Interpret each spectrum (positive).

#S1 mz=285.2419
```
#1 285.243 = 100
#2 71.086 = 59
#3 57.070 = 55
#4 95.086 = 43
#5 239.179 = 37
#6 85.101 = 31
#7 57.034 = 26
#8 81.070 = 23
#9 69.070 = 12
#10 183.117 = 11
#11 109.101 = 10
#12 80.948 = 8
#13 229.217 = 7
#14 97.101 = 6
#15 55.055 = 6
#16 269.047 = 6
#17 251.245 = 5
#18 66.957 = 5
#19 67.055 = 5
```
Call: Assigned ions: 95.086 C7H11+, 85.101 C6H13+, 81.070 C6H9+, 71.086 C5H11+, 57.070 C4H9+, 57.034 C3H5O+. Ion formula C17H33O3+; adduct and structure open. Class: Glycerolipids. Retention 337 s.

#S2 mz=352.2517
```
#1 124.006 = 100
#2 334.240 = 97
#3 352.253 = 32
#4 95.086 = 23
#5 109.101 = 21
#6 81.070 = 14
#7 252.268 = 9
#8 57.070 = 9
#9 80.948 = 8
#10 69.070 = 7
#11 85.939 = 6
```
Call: Peaks explained: 334.240 C17H36NO3S+, 252.268 C17H34N+, 124.006 C2H6NO3S+, 109.101 C8H13+, 95.086 C7H11+, 81.070 C6H9+. C17H38NO4S+; most likely C17H37NO4S as [M+H]+. No structure assigned. Class: Organic sulfonic acids and derivatives. Retention 342 s.
Structure candidates for C17H37NO4S [M+H]+, most likely first: Capnine, CC(C)CCCCCCCCCCCC(O)C(N)CS(=O)(=O)O 0.30; CCCCCCCCCCCCCCC(O)C(N)CS(=O)(=O)O (in silico) 0.08; something else 0.62

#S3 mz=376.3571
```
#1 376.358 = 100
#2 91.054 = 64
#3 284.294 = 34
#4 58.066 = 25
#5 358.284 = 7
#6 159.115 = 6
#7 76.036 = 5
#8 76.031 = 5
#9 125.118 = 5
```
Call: Fragments: 284.294 C18H38NO+, 91.054 C7H7+, 58.066 C3H8N+. C25H46NO+; most likely C25H46NO as [M]+. No structure assigned. Class: Benzene and substituted derivatives. Retention 342 s.
Structure candidates for C25H46NO [M]+, most likely first: C[N+](C)(CCCCCCCCCCCCCCCCO)Cc1ccccc1 (in silico) 0.18; something else 0.82

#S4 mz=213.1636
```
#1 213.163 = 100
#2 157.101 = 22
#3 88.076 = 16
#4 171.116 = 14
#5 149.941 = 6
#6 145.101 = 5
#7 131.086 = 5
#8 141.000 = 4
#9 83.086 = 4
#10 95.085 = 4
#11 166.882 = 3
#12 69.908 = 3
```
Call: Assigned ions: 171.116 C13H15+, 157.101 C12H13+, 145.101 C11H13+. Ion formula C16H21+; adduct and structure open. Retention 348 s.
Structure candidates for C16H22O [M+H-H2O]+, most likely first: 1,1,4a-trimethyl-3,4,9,9a-tetrahydro-2H-fluoren-9-ol, CC1(C)CCCC2(C)c3ccccc3C(O)C12 0.06; 1,4a-dimethyl-2,3,4,9,10,10a-hexahydrophenanthren-1-ol, CC1(O)CCCC2(C)c3ccccc3CCC12 0.06; 2,4a-dimethyl-1,3,4,9,10,10a-hexahydrophenanthren-2-ol, CC1(O)CCC2(C)c3ccccc3CCC2C1 0.05; something else 0.83

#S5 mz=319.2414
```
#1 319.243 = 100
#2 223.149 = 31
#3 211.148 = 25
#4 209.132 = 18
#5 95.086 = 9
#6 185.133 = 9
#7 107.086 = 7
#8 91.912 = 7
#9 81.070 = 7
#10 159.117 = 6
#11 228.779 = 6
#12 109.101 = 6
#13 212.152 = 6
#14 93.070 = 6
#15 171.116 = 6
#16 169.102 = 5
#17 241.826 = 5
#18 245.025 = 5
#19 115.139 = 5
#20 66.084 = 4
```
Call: Assigned ions: 223.149 C17H19+, 211.148 C16H19+. Ion formula C24H31+; adduct and structure open. Retention 348 s.

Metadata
Species: Rattus norvegicus
Mass spectrometer: Q Exactive
Preparation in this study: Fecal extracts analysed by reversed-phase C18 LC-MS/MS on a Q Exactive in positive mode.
Sample: setting: normal light-dark cycle; treatment: control diet; material: feces
Project: ONR Primary - Rat - fecal
